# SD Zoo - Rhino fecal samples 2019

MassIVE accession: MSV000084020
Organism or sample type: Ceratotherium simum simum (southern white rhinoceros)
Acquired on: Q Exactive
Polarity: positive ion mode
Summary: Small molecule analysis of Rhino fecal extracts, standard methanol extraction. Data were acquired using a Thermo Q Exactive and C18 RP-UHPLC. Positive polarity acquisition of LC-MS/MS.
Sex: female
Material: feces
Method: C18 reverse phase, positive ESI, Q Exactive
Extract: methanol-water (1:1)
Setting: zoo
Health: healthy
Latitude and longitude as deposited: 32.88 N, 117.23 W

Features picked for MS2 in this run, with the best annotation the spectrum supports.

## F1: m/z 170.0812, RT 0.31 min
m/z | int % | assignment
170.081 | 23.4 | precursor
153.075 | 4.2 | 
152.071 | 100.0 | C8H10NO2+ loss of H2O
134.060 | 22.6 | C8H8NO+ loss of 2 H2O
126.055 | 1.5 | 
124.076 | 1.9 | 
What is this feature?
Best structure, with high confidence: pyridoxine, Cc1ncc(CO)c(CO)c1O (C8H11NO3, [M+H]+). (p = 0.90).
Ranked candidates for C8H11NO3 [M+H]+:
  pyridoxine, Cc1ncc(CO)c(CO)c1O 0.90
  not listed 0.10

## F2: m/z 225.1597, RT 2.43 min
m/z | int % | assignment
225.160 | 100.0 | precursor
207.149 | 60.9 | C12H19N2O+ loss of H2O
179.155 | 4.3 | C11H19N2+ loss of CH2O2
155.136 | 3.9 | 
99.044 | 4.5 | C5H7O2+
93.070 | 4.2 | C7H9+
Best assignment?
Likely formula C12H20N2O2 ([M+H]+, ion C12H21N2O2+). (p = 0.84)

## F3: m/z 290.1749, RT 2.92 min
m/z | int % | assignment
290.175 | 100.0 | precursor
190.123 | 53.6 | C12H16NO+
162.106 | 7.3 | 
101.060 | 25.3 | C5H9O2+
83.049 | 7.4 | C5H7O+
55.055 | 25.1 | C4H7+
Identity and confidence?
Ion formula C17H24NO3+; adduct and structure open. (p = 0.98)

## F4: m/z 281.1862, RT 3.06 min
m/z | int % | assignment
281.184 | 19.7 | precursor
264.159 | 100.0 | C15H22NO3+ loss of NH3
253.086 | 17.3 | 
236.128 | 11.6 | C13H18NO3+ loss of C2H7N
186.001 | 5.3 | 
160.955 | 5.1 | 
123.044 | 10.2 | C7H7O2+
122.060 | 5.7 | C7H8NO+
107.916 | 4.7 | 
107.049 | 8.6 | C7H7O+
What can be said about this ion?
Ion formula C15H25N2O3+; adduct and structure open. (p = 0.97).
Ranked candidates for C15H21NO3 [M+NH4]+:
  Hydroxypethidine, CCOC(=O)C1(c2cccc(O)c2)CCN(C)CC1 0.17
  not listed 0.83

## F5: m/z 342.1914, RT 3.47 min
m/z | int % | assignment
306.170 | 9.1 | C17H24NO4+ loss of 2 H2O
276.228 | 8.3 | 
242.783 | 7.3 | 
225.112 | 9.6 | C12H17O4+
189.091 | 15.3 | 
161.096 | 11.2 | C11H13O+
126.091 | 10.0 | C7H12NO+
118.086 | 9.5 | C5H12NO2+
109.029 | 8.9 | C6H5O2+
102.889 | 7.0 | 
100.076 | 100.0 | C5H10NO+
56.970 | 5.5 | 
Annotation?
Likely formula C17H27NO6 ([M+H]+, ion C17H28NO6+). (p = 0.94)

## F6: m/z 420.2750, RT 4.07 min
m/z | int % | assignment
420.276 | 100.0 | precursor
402.263 | 38.6 | C24H36NO4+ loss of H2O
384.254 | 23.6 | C24H34NO3+ loss of 2 H2O
366.244 | 7.3 | C24H32NO2+ loss of 3 H2O
341.857 | 5.9 | 
250.856 | 5.4 | 
118.879 | 5.3 | 
What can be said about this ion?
Likely formula C24H37NO5 ([M+H]+, ion C24H38NO5+). (p = 0.86).
Ranked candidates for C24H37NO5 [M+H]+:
  Aspochalasin E, CC1=CC2C=C(C)C(C)C3C(CC(C)C)NC(=O)C23C(=O)CC(O)C(O)C(O)CC1 0.20
  CC1=CC2C(O)C(C)=C(C)C3C(CC(C)C)NC(=O)C23C(=O)CC(O)C(O)CCC1 0.12
  CC1=CC2C3OC3(C)CCCC(O)C(O)CC(=O)C23C(=O)NC(CC(C)C)C3C1C (in silico) 0.04
  not listed 0.64

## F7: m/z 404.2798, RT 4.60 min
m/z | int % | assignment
404.281 | 100.0 | precursor
387.273 | 6.1 | 
386.270 | 45.4 | C24H36NO3+ loss of H2O
368.258 | 11.4 | C24H34NO2+ loss of 2 H2O
272.202 | 12.2 | C18H26NO+
78.870 | 4.7 | 
60.085 | 4.0 | 
What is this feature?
Likely formula C24H37NO4 ([M+H]+, ion C24H38NO4+). (p = 0.91)

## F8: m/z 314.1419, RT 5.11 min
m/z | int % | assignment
314.142 | 25.0 | precursor
296.132 | 40.5 | C15H22NO3S+ loss of H2O
278.121 | 100.0 | C15H20NO2S+ loss of 2 H2O
254.121 | 18.3 | C13H20NO2S+ loss of C2H4O2
250.125 | 6.0 | C14H20NOS+ loss of CH2O2 + H2O
228.105 | 44.4 | C11H18NO2S+ loss of C4H6O2
226.126 | 64.3 | C12H20NOS+ loss of C3H4O3
210.095 | 44.3 | C11H16NOS+
140.016 | 8.2 | C6H6NOS+
95.086 | 5.3 | C7H11+
71.062 | 4.9 | 
68.060 | 5.0 | 
Which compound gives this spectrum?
Likely formula C15H23NO4S ([M+H]+, ion C15H24NO4S+). (p = 0.85)

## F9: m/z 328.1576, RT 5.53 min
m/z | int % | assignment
328.158 | 23.0 | precursor
311.148 | 2.4 | 
310.147 | 38.4 | C16H24NO3S+ loss of H2O
293.139 | 8.0 | 
292.137 | 100.0 | C16H22NO2S+ loss of 2 H2O
268.137 | 19.3 | C14H22NO2S+ loss of C2H4O2
266.157 | 8.1 | C15H24NOS+ loss of CH2O3
264.142 | 7.8 | C15H22NOS+ loss of CH2O2 + H2O
242.121 | 17.1 | C12H20NO2S+ loss of C4H6O2
241.142 | 3.7 | 
240.142 | 64.6 | C13H22NOS+ loss of C3H4O3
225.114 | 5.1 | 
224.110 | 63.7 | C12H18NOS+
224.088 | 2.6 | 
223.218 | 2.5 | 
182.063 | 4.6 | C9H12NOS+
168.047 | 5.3 | C8H10NOS+
159.817 | 2.6 | 
154.032 | 4.6 | C7H8NOS+
140.016 | 12.5 | C6H6NOS+
128.017 | 3.3 | 
97.101 | 4.3 | C7H13+
86.965 | 2.2 | 
81.070 | 2.4 | 
55.938 | 1.7 | 
What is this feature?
Best ion formula, uncertain: C16H26NO4S+. (p = 0.84)

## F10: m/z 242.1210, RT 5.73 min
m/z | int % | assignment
242.121 | 40.5 | precursor
225.114 | 7.2 | 
224.110 | 100.0 | C12H18NOS+ loss of H2O
183.145 | 1.8 | 
182.064 | 8.0 | C9H12NOS+ loss of C3H8O
168.048 | 11.9 | C8H10NOS+ loss of C4H10O
154.033 | 4.5 | C7H8NOS+ loss of C5H12O
140.016 | 20.8 | C6H6NOS+
128.016 | 3.7 | 
120.038 | 1.8 | 
97.101 | 9.8 | C7H13+
69.070 | 2.5 | 
55.055 | 3.6 | 
What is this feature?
Likely formula C12H19NO2S ([M+H]+, ion C12H20NO2S+). (p = 0.83)

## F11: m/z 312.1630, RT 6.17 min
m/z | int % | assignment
312.163 | 28.6 | precursor
295.155 | 9.6 | 
294.152 | 100.0 | C16H24NO2S+ loss of H2O
266.158 | 59.5 | C15H24NOS+ loss of CH2O2
253.143 | 5.4 | 
252.142 | 89.7 | C14H22NOS+ loss of C2H4O2
240.141 | 4.8 | C13H22NOS+ loss of C3H4O2
224.110 | 19.7 | C12H18NOS+ loss of C4H8O2
143.049 | 4.7 | C10H7O+
137.179 | 4.9 | 
123.042 | 8.4 | 
What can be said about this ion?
Likely formula C16H25NO3S ([M+H]+, ion C16H26NO3S+). (p = 0.86)
